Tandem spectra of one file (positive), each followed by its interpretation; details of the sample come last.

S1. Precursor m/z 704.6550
Masse 184.074 Int. 24, Masse 266.284 Int. 10 <C18H36N+>, Masse 313.273 Int. 4, Masse 339.290 Int. 9 <C21H39O3+>, Masse 365.306 Int. 11 <C23H41O3+>, Masse 393.337 Int. 22 <C25H45O3+>, Masse 395.353 Int. 19 <C25H47O3+>, Masse 421.368 Int. 100 <C27H49O3+>
Result: Likely formula C45H82O4 ([M+NH4]+, ion C45H86NO4+). Class: Glycerolipids. (p = 0.92). Retention time: 21.5 min.

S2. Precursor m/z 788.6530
Masse 184.074 Int. 100, Masse 369.337 Int. 33 <C23H45O3+>, Masse 392.293 Int. 12 <C20H43NO4P+>, Masse 397.368 Int. 43 <C25H49O3+>, Masse 420.324 Int. 9 <C22H47NO4P+>, Masse 603.535 Int. 3, Masse 647.634 Int. 4 <C43H83O3+ loss of C2H8NO4P>
Result: Level 3: PC O-37:1 | C45H90NO7P | [M+H]+. Retention time: 21.2 min.

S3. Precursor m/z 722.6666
Masse 184.074 Int. 4, Masse 339.290 Int. 100 <C21H39O3+>, Masse 367.321 Int. 58 <C23H43O3+>, Masse 395.352 Int. 58 <C25H47O3+>, Masse 423.384 Int. 88 <C27H51O3+>, Masse 439.361 Int. 8, Masse 687.629 Int. 87 <C45H83O4+ loss of H2O + NH3>
Result: [M+NH4]+ of DG 42:2, C45H84O5 (rule-based lipid annotation). Sum composition; the individual chains are not resolved. Retention time: 21.4 min.

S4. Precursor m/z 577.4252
Masse 81.071 Int. 4, Masse 95.086 Int. 6 <C7H11+>, Masse 109.102 Int. 7 <C8H13+>, Masse 121.101 Int. 4, Masse 123.117 Int. 4 <C9H15+>, Masse 135.117 Int. 4 <C10H15+>, Masse 149.133 Int. 5 <C11H17+>, Masse 163.148 Int. 4 <C12H19+>, Masse 177.164 Int. 4, Masse 189.164 Int. 3, Masse 197.081 Int. 100 <C10H13O4+>, Masse 237.113 Int. 5 <C13H17O4+>, Masse 263.129 Int. 3, Masse 559.417 Int. 3, Masse 577.423 Int. 45 <C38H57O4+ (precursor)>
Result: Ion formula C38H57O4+; adduct and structure open. Class: Prenol lipids. (p = 0.96). Retention time: 21.4 min.

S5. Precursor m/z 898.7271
Masse 69.071 Int. 4, Masse 70.925 Int. 3, Masse 86.097 Int. 20 <C5H12N+>, Masse 104.108 Int. 55 <C5H14NO+>, Masse 184.074 Int. 100, Masse 197.081 Int. 6 <C10H13O4+>, Masse 898.728 Int. 10 <C52H101NO8P+ (precursor)>
Result: [M+H]+ of PC 44:2, C52H100NO8P (rule-based lipid annotation). Only the total of carbons and double bonds is known. Retention time: 21.4 min.

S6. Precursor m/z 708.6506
Masse 59.061 Int. 6, Masse 339.290 Int. 100 <C21H39O3+>, Masse 353.304 Int. 4, Masse 367.320 Int. 4 <C23H43O3+>, Masse 381.336 Int. 5 <C24H45O3+>, Masse 395.354 Int. 4, Masse 409.368 Int. 91 <C26H49O3+>, Masse 551.328 Int. 6, Masse 607.391 Int. 20, Masse 663.454 Int. 25, Masse 673.614 Int. 60 <C44H81O4+ loss of H2O + NH3>
Result: Head-group and chain ions give diacylglycerol: DG 18:1_23:1, C44H82O5, [M+NH4]+. Retention time: 21.2 min.

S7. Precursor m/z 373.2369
Masse 121.101 Int. 4, Masse 123.117 Int. 4 <C9H15+>, Masse 163.148 Int. 6 <C12H19+>, Masse 167.070 Int. 5 <C9H11O3+>, Masse 181.087 Int. 3, Masse 189.164 Int. 4 <C14H21+ loss of C9H12O4>, Masse 197.081 Int. 100 <C10H13O4+ loss of C13H20>, Masse 211.096 Int. 5, Masse 231.101 Int. 7 <C14H15O3+ loss of C9H18O>, Masse 235.098 Int. 4 <C13H15O4+ loss of C10H18>, Masse 237.113 Int. 13 <C13H17O4+ loss of C10H16>, Masse 245.118 Int. 3, Masse 287.008 Int. 5, Masse 309.183 Int. 4, Masse 323.201 Int. 4 <C22H27O2+ loss of CH6O2>, Masse 327.232 Int. 5 <C22H31O2+ loss of CH2O2>, Masse 341.211 Int. 15 <C22H29O3+ loss of CH4O>, Masse 355.227 Int. 19 <C23H31O3+ loss of H2O>, Masse 357.067 Int. 12, Masse 357.121 Int. 3, Masse 363.851 Int. 4, Masse 373.237 Int. 59 <C23H33O4+ (precursor)>
Result: Ion formula C23H33O4+; adduct and structure open. (p = 0.98). Retention time: 21.4 min.

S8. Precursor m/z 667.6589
Masse 57.034 Int. 14 <C3H5O+>, Masse 57.071 Int. 17 <C4H9+>, Masse 71.086 Int. 27 <C5H11+>, Masse 75.045 Int. 9 <C3H7O2+>, Masse 85.102 Int. 20 <C6H13+>, Masse 97.102 Int. 6 <C7H13+>, Masse 99.117 Int. 5 <C7H15+>, Masse 313.274 Int. 43 <C19H37O3+>, Masse 397.368 Int. 5 <C25H49O3+>, Masse 425.399 Int. 100 <C27H53O3+>, Masse 649.654 Int. 55
Result: Ion formula C43H87O4+; adduct and structure open. (p = 0.99). Retention time: 21.6 min.

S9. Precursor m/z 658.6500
Masse 252.269 Int. 4 <C17H34N+>, Masse 264.269 Int. 57 <C18H34N+>, Masse 280.300 Int. 7 <C19H38N+>, Masse 282.280 Int. 8 <C18H36NO+>, Masse 283.263 Int. 5 <C18H35O2+>, Masse 292.300 Int. 100 <C20H38N+>, Masse 310.310 Int. 12 <C20H40NO+>, Masse 628.640 Int. 5 <C43H82NO+ loss of CH2O>, Masse 640.641 Int. 11 <C44H82NO+ loss of H2O>, Masse 658.652 Int. 36 <C44H84NO2+ (precursor)>
Result: Ion formula C44H84NO2+; adduct and structure open. Class: Sphingolipids. (p = 1.00). Retention time: 21.1 min.

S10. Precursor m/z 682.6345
Masse 239.237 Int. 3, Masse 313.274 Int. 93 <C19H37O3+>, Masse 314.278 Int. 7, Masse 327.290 Int. 13 <C20H39O3+>, Masse 335.331 Int. 3, Masse 339.289 Int. 7 <C21H39O3+>, Masse 341.305 Int. 30 <C21H41O3+>, Masse 355.321 Int. 13 <C22H43O3+>, Masse 367.321 Int. 12 <C23H43O3+>, Masse 381.336 Int. 31 <C24H45O3+>, Masse 383.352 Int. 7 <C24H47O3+>, Masse 395.353 Int. 13 <C25H47O3+>, Masse 409.368 Int. 76 <C26H49O3+>, Masse 425.398 Int. 5 <C27H53O3+>, Masse 426.402 Int. 8, Masse 637.304 Int. 4, Masse 647.598 Int. 100 <C42H79O4+ loss of H2O + NH3>, Masse 664.644 Int. 19
Result: Fragments are those of a diacylglycerol. Mass fits DG 39:1, C42H80O5, as [M+NH4]+. Sum composition; the individual chains are not resolved. Retention time: 21.2 min.

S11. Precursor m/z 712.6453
Masse 183.175 Int. 3, Masse 411.349 Int. 4, Masse 439.379 Int. 60 <C27H51O4+>, Masse 467.410 Int. 81 <C29H55O4+>, Masse 495.441 Int. 100 <C31H59O4+>, Masse 523.471 Int. 9 <C33H63O4+ loss of C10H23NO2>
Result: Level 3: TG 40:0 | C43H82O6 | [M+NH4]+. Retention time: 21.6 min.

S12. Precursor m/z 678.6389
Masse 266.284 Int. 12 <C18H36N+>, Masse 367.321 Int. 25 <C23H43O3+>, Masse 395.352 Int. 100 <C25H47O3+>
Result: Tentative composition C43H84NO4+. Retention time: 21.4 min.

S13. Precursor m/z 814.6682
Masse 81.071 Int. 5 <C6H9+>, Masse 95.086 Int. 4 <C7H11+>, Masse 97.102 Int. 4, Masse 109.102 Int. 4 <C8H13+>, Masse 121.101 Int. 4, Masse 135.117 Int. 4 <C10H15+>, Masse 184.073 Int. 47, Masse 185.077 Int. 4, Masse 307.299 Int. 6 <C21H39O+>, Masse 339.290 Int. 37 <C21H39O3+>, Masse 367.321 Int. 50 <C23H43O3+>, Masse 369.336 Int. 4 <C23H45O3+>, Masse 390.276 Int. 7 <C20H41NO4P+>, Masse 392.293 Int. 29 <C20H43NO4P+>, Masse 395.352 Int. 62 <C25H47O3+>, Masse 397.368 Int. 7 <C25H49O3+>, Masse 420.324 Int. 16 <C22H47NO4P+>, Masse 423.384 Int. 100 <C27H51O3+>, Masse 425.399 Int. 23 <C27H53O3+>, Masse 448.356 Int. 14 <C24H51NO4P+>, Masse 476.387 Int. 10 <C26H55NO4P+>, Masse 673.650 Int. 16 <C45H85O3+ loss of C2H8NO4P>
Result: Ion formula C47H93NO7P+; adduct and structure open. Class: Glycerophospholipids. (p = 0.97). Retention time: 21.3 min.

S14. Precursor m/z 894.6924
Masse 86.097 Int. 15 <C5H12N+>, Masse 146.982 Int. 22 <C2H5NaO4P+>, Masse 184.074 Int. 20, Masse 689.644 Int. 7, Masse 711.627 Int. 33, Masse 835.619 Int. 56 <C47H89NaO8P+ loss of C3H9N>, Masse 894.694 Int. 100 <C50H98NNaO8P+ (precursor)>
Result: Lipid PC 42:1 (C50H98NO8P, [M+Na]+); chains and positions are not fixed. Another ion of the same compound would help confirm this. (p = 0.91). Retention time: 21.1 min.

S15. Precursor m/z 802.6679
Masse 184.074 Int. 100, Masse 307.300 Int. 4 <C21H39O+>, Masse 369.336 Int. 9 <C23H45O3+>, Masse 383.352 Int. 19 <C24H47O3+>, Masse 392.292 Int. 20 <C20H43NO4P+>, Masse 397.366 Int. 5, Masse 411.384 Int. 75 <C26H51O3+>, Masse 420.328 Int. 5 <C29H42NO+>, Masse 661.649 Int. 6 <C44H85O3+ loss of C2H8NO4P>
Result: Ion formula C46H93NO7P+; adduct and structure open. (p = 0.97). Retention time: 21.5 min.

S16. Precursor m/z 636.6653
Masse 268.300 Int. 60 <C18H38N+>, Masse 286.310 Int. 20 <C18H40NO+>, Masse 296.331 Int. 68 <C20H42N+>, Masse 314.342 Int. 20 <C20H44NO+>, Masse 340.359 Int. 14 <C22H46NO+>, Masse 368.388 Int. 14 <C24H50NO+>, Masse 581.249 Int. 4, Masse 618.655 Int. 100 <C42H84NO+ loss of H2O>, Masse 636.666 Int. 87 <C42H86NO2+ (precursor)>
Result: Likely formula C42H85NO2 ([M+H]+, ion C42H86NO2+). (p = 0.95). Retention time: 21.6 min.
Structure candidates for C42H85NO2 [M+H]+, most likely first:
N-[(2S,3R)-3-hydroxyoctadecan-2-yl]tetracosanamide, CCCCCCCCCCCCCCCCCCCCCCCC(=O)NC(C)C(O)CCCCCCCCCCCCCCC (52%)
N-(1-hydroxyoctadecan-2-yl)tetracosanamide, CCCCCCCCCCCCCCCCCCCCCCCC(=O)NC(CO)CCCCCCCCCCCCCCCC (5%)
something else (43%)

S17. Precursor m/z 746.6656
Masse 81.071 Int. 3, Masse 95.086 Int. 4, Masse 119.086 Int. 3, Masse 184.074 Int. 44, Masse 189.164 Int. 6 <C14H21+>, Masse 203.180 Int. 17 <C15H23+>, Masse 269.227 Int. 20 <C20H29+>, Masse 282.279 Int. 8 <C18H36NO+>, Masse 287.237 Int. 26 <C20H31O+>, Masse 310.310 Int. 3, Masse 361.274 Int. 23 <C23H37O3+>, Masse 367.320 Int. 5 <C23H43O3+>, Masse 425.399 Int. 100 <C27H53O3+>, Masse 605.551 Int. 11 <C39H73O4+ loss of C8H15NO>, Masse 631.567 Int. 3, Masse 711.631 Int. 5 <C47H83O4+ loss of H2O + NH3>
Result: Head-group and chain ions give diacylglycerol: DG 20:4_24:0, C47H84O5, [M+NH4]+. Double-bond positions are not determined. Retention time: 21.5 min.

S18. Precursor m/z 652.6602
Masse 60.045 Int. 3, Masse 266.284 Int. 6 <C18H36N+>, Masse 284.295 Int. 18 <C18H38NO+>, Masse 302.306 Int. 9 <C18H40NO2+>, Masse 367.322 Int. 3, Masse 368.390 Int. 6 <C24H50NO+>, Masse 616.639 Int. 4, Masse 634.650 Int. 100 <C42H84NO2+ loss of H2O>, Masse 652.661 Int. 16 <C42H86NO3+ (precursor)>
Result: Likely formula C42H85NO3 ([M+H]+, ion C42H86NO3+). Class: Sphingolipids. (p = 0.98). Retention time: 21.3 min.

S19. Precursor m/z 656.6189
Masse 313.274 Int. 89 <C19H37O3+>, Masse 327.289 Int. 19 <C20H39O3+>, Masse 341.306 Int. 24 <C21H41O3+>, Masse 355.320 Int. 19 <C22H43O3+>, Masse 369.337 Int. 23 <C23H45O3+>, Masse 383.316 Int. 5, Masse 383.353 Int. 90 <C24H47O3+>, Masse 439.379 Int. 16, Masse 621.582 Int. 100 <C40H77O4+ loss of H2O + NH3>
Result: diacylglycerol; DG 16:0_21:0; C40H78O5; [M+NH4]+. Retention time: 21.2 min.

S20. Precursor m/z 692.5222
Masse 80.949 Int. 5, Masse 184.074 Int. 12, Masse 282.279 Int. 4 <C18H36NO+>, Masse 492.129 Int. 3, Masse 507.096 Int. 4, Masse 577.519 Int. 100
Result: Ion formula C37H75NO8P+; adduct and structure open. Class: Glycerophospholipids. (p = 0.95). Retention time: 21.5 min.

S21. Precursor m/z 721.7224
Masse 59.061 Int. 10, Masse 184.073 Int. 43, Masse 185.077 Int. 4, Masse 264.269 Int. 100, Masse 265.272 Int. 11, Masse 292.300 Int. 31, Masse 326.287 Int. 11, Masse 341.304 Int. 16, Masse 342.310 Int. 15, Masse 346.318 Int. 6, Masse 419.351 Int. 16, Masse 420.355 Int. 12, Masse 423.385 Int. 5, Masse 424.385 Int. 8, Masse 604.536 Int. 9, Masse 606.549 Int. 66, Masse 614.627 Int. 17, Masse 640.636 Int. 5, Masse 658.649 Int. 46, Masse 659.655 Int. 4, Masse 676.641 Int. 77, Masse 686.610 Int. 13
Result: Unassigned. Retention time: 21.1 min.

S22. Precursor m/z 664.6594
Masse 252.269 Int. 4, Masse 264.269 Int. 53 <C18H34N+>, Masse 278.284 Int. 3, Masse 280.300 Int. 7 <C19H38N+>, Masse 282.279 Int. 7 <C18H36NO+>, Masse 292.300 Int. 100 <C20H38N+>, Masse 310.311 Int. 13 <C20H40NO+>, Masse 495.265 Int. 3, Masse 496.270 Int. 6, Masse 551.328 Int. 4, Masse 552.332 Int. 19, Masse 608.395 Int. 25, Masse 616.641 Int. 5 <C42H82NO+ loss of CH4O2>, Masse 628.640 Int. 12 <C43H82NO+ loss of 2 H2O>, Masse 646.650 Int. 42 <C43H84NO2+ loss of H2O>
Result: Fragments are those of a ceramide. Mass fits Cer 43:1;O2, C43H85NO3, as [M+H]+. Sum composition; the individual chains are not resolved. Retention time: 21.4 min.

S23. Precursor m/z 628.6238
Masse 57.071 Int. 6, Masse 71.087 Int. 9, Masse 75.045 Int. 6 <C3H7O2+>, Masse 85.102 Int. 6 <C6H13+>, Masse 89.061 Int. 21, Masse 97.102 Int. 5 <C7H13+>, Masse 133.086 Int. 27, Masse 180.113 Int. 4, Masse 264.269 Int. 28 <C18H34N+>, Masse 313.275 Int. 19 <C19H37O3+>, Masse 341.305 Int. 100 <C21H41O3+>, Masse 342.306 Int. 9, Masse 355.074 Int. 6, Masse 355.283 Int. 5, Masse 369.336 Int. 40, Masse 383.315 Int. 5, Masse 411.348 Int. 9, Masse 415.255 Int. 20, Masse 439.380 Int. 6, Masse 448.368 Int. 5, Masse 593.588 Int. 76 <C39H77O3+ loss of H2O + NH3>
Result: Ion formula C39H82NO4+; adduct and structure open. Class: Glycerolipids. (p = 1.00). Retention time: 21.5 min.

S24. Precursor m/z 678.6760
Masse 149.024 Int. 3, Masse 252.269 Int. 3, Masse 264.268 Int. 41 <C18H34N+>, Masse 280.300 Int. 6 <C19H38N+>, Masse 282.280 Int. 5 <C18H36NO+>, Masse 292.300 Int. 100 <C20H38N+>, Masse 310.310 Int. 14 <C20H40NO+>, Masse 368.389 Int. 4, Masse 630.654 Int. 4, Masse 642.655 Int. 11 <C44H84NO+ loss of 2 H2O>, Masse 660.665 Int. 44 <C44H86NO2+ loss of H2O>
Result: [M+H]+ of Cer 44:1;O2, C44H87NO3 (rule-based lipid annotation). Retention time: 21.6 min.

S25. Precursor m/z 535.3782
Masse 81.071 Int. 4 <C6H9+>, Masse 95.086 Int. 6 <C7H11+>, Masse 107.086 Int. 3, Masse 109.102 Int. 5 <C8H13+>, Masse 121.101 Int. 4, Masse 135.117 Int. 3, Masse 147.117 Int. 3, Masse 149.133 Int. 5 <C11H17+>, Masse 161.133 Int. 4, Masse 163.148 Int. 4 <C12H19+>, Masse 175.148 Int. 4 <C13H19+>, Masse 181.086 Int. 4, Masse 189.164 Int. 4, Masse 197.081 Int. 100 <C10H13O4+>, Masse 203.180 Int. 4 <C15H23+>, Masse 215.179 Int. 4, Masse 217.195 Int. 4 <C16H25+>, Masse 237.112 Int. 8 <C13H17O4+>, Masse 285.257 Int. 4, Masse 503.351 Int. 4 <C34H47O3+ loss of CH4O>, Masse 517.367 Int. 3, Masse 535.379 Int. 63 <C35H51O4+ (precursor)>
Result: Tentative composition C35H51O4+. (p = 0.69). Retention time: 21.4 min.

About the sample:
Organism or sample type: Mus musculus
Mass spectrometer: Q Exactive
Preparation in this study: Mouse whole brain chloroform lipid extract diluted 3x; reverse phase LC, Q Exactive, positive electrospray, MS/MS with inclusion list at several collision energies.
Extract: chloroform lipid extract, 3x diluted
Genotype: wild type
Material: whole brain
Study: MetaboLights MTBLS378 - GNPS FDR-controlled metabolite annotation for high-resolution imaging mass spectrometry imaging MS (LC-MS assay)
